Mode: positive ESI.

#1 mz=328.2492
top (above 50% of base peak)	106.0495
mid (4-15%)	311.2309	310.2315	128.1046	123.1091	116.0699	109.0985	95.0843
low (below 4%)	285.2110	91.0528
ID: Main product ions: 128.1046 C7H14NO+, 116.0699 C5H10NO2+, 106.0495 C3H8NO3+, 95.0843 C7H11+. Likely formula C18H33NO4 ([M+H]+, ion C18H34NO4+). Class: Carboxylic acids and derivatives. Retention 965 s.

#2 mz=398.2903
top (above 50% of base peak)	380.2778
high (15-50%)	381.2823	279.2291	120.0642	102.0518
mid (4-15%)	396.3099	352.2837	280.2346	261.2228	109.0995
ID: Peaks explained: 380.2778 C22H38NO4+, 352.2837 C21H38NO3+, 279.2291 C18H31O2+, 261.2228 C18H29O+, 120.0642 C4H10NO3+, 109.0995 C8H13+. Likely formula C22H39NO5 ([M+H]+, ion C22H40NO5+). Retention 947 s.

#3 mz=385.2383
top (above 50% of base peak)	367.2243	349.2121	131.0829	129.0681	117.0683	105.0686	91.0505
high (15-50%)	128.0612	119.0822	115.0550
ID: Peaks explained: 367.2243 C24H31O3+, 349.2121 C24H29O2+, 129.0681 C10H9+, 117.0683 C9H9+, 115.0550 C9H7+, 105.0686 C8H9+. The ion is C24H33O4+. Retention 998 s.

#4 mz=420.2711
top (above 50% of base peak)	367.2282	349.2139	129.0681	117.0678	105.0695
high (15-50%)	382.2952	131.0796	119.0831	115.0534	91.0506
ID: Fragments: 367.2282 C24H31O3+, 349.2139 C24H29O2+, 117.0678 C9H9+, 105.0695 C8H9+. The ion is C24H38NO5+. Retention 1016 s.

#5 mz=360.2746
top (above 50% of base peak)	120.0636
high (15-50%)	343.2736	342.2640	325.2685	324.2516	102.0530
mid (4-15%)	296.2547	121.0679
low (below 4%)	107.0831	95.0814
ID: Main product ions: 120.0636 C4H10NO3+, 102.0530 C4H8NO2+. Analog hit: Thr-C15:0 | CCCCCCCCCCCCCCC(=O)NC(C(=O)O)C(C)O | [M+H]+ | delta +15.9949 | +O. That gives C19H37NO5 ([M+H]+). Probably an extra oxygen (hydroxylated or oxidized form); the site is not known. The link is tentative. Retention 1004 s.

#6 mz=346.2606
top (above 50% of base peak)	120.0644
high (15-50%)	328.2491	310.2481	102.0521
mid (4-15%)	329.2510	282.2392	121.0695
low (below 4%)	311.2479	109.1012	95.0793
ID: Likely formula C18H35NO5 ([M+H]+, ion C18H36NO5+). Class: Carboxylic acids and derivatives. Retention 909 s.

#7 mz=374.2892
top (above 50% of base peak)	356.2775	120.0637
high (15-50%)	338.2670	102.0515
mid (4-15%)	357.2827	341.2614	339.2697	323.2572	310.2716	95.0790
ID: Fragments: 356.2775 C20H38NO4+, 338.2670 C20H36NO3+, 310.2716 C19H36NO2+, 120.0637 C4H10NO3+. Likely formula C20H39NO5 ([M+H]+, ion C20H40NO5+). Retention 1074 s.

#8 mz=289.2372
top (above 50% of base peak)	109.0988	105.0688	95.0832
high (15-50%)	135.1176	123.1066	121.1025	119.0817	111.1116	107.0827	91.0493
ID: Fragments: 109.0988 C8H13+, 105.0688 C8H9+, 95.0832 C7H11+. Likely formula C16H32O4 ([M+H]+, ion C16H33O4+). Retention 1067 s.

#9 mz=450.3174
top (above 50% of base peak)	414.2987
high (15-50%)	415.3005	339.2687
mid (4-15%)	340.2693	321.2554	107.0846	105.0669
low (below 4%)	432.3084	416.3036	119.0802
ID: Assigned ions: 432.3084 C26H42NO4+, 414.2987 C26H40NO3+, 339.2687 C24H35O+, 321.2554 C24H33+. [M+H]+ of glycodeoxycholic acid (C26H43NO5); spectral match. CC(CCC(=O)NCC(=O)O)C1CCC2C3CCC4CC(O)CCC4(C)C3CC(O)C12C Alternative with the same formula: Glycohyodeoxycholic acid (CC(CCC(=O)NCC(=O)O)C1CCC2C3CC(O)C4CC(O)CCC4(C)C3CCC12C). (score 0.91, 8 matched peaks). Retention 1008 s.

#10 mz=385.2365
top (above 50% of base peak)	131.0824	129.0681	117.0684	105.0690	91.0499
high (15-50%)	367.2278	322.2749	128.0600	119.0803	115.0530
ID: Peaks explained: 367.2278 C24H31O3+, 129.0681 C10H9+, 117.0684 C9H9+, 105.0690 C8H9+. The ion is C24H33O4+. Retention 945 s.

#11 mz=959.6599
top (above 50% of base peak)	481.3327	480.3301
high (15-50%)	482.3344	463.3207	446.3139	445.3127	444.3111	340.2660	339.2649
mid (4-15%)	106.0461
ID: Fragments: 480.3301 C27H46NO6+, 444.3111 C27H42NO4+. The ion is C54H91N2O12+. Retention 983 s.

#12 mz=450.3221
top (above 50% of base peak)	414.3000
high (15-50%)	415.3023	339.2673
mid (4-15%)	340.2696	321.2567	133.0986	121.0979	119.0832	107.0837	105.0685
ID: The precursor loses H4O2 (two waters) to 414.3000. Tentative: glycodeoxycholic acid (C26H43NO5, [M+H]+), C(CC(=O)NCC(=O)O)C(C)C1CCC2C3CCC4CC(O)CCC4(C)C3CC(O)C12C, or a close isomer. Alternative with the same formula: Glycohyodeoxycholic acid (CC(CCC(=O)NCC(=O)O)C1CCC2C3CC(O)C4CC(O)CCC4(C)C3CCC12C). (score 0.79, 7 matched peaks). Retention 1039 s.

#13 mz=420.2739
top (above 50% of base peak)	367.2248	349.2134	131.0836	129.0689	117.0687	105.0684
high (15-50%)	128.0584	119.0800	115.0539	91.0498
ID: Likely formula C24H34O5 ([M+NH4]+, ion C24H38NO5+). Retention 944 s.

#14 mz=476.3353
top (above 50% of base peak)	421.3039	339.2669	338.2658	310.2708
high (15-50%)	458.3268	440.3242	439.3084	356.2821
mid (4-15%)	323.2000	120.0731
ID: The ion is C28H46NO5+. Another ion of the same compound would help confirm this. Retention 1020 s.

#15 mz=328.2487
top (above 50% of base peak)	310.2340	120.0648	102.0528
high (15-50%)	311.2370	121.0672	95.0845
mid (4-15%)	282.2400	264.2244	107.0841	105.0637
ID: Assigned ions: 310.2340 C18H32NO3+, 282.2400 C17H32NO2+, 120.0648 C4H10NO3+, 107.0841 C8H11+, 102.0528 C4H8NO2+, 95.0845 C7H11+. The ion is C18H34NO4+. Retention 923 s.

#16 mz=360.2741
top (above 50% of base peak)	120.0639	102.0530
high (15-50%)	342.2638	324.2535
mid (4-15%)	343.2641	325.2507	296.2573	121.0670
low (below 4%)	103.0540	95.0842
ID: Main product ions: 120.0639 C4H10NO3+, 102.0530 C4H8NO2+. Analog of Thr-C15:0 (CCCCCCCCCCCCCCC(=O)NC(C(=O)O)C(C)O); mass difference +15.9949, +O. Likely C19H37NO5, observed as [M+H]+. Probably an extra oxygen (hydroxylated or oxidized form); the site is not known. Treat the relationship as a lead only. Retention 971 s.

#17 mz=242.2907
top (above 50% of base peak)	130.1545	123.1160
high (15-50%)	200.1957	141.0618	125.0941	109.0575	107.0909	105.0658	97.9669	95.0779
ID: Not annotated. Retention 967 s.

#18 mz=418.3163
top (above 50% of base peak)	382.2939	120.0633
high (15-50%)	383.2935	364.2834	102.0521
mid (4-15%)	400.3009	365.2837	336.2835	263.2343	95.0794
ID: Likely formula C22H43NO6 ([M+H]+, ion C22H44NO6+). Retention 903 s.
Chance of each structure for C22H43NO6 [M+H]+: 2-(9,10-dihydroxyoctadecanoylamino)-3-hydroxybutanoic acid, CCCCCCCCC(O)C(O)CCCCCCCC(=O)NC(C(=O)O)C(C)O (0.12) | not listed (0.88)

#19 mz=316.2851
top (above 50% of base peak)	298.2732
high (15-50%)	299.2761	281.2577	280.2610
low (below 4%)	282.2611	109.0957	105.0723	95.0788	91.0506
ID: Fragment formulas: 298.2732 C18H36NO2+, 280.2610 C18H34NO+. Likely formula C18H37NO3 ([M+H]+, ion C18H38NO3+). Retention 1047 s.

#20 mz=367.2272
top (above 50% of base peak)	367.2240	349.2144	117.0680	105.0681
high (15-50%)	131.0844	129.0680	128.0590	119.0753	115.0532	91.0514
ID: Peaks explained: 349.2144 C24H29O2+, 105.0681 C8H9+. The ion is C24H31O3+. Retention 1018 s.

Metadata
Species: Bacillus velezensis
Acquired on: micrOTOF-Q II
Material: bacterial culture extract
Method: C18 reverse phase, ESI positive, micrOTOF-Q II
Extract: ethyl acetate
Insecticidal activity class: C
Medium: A1 liquid medium
Study: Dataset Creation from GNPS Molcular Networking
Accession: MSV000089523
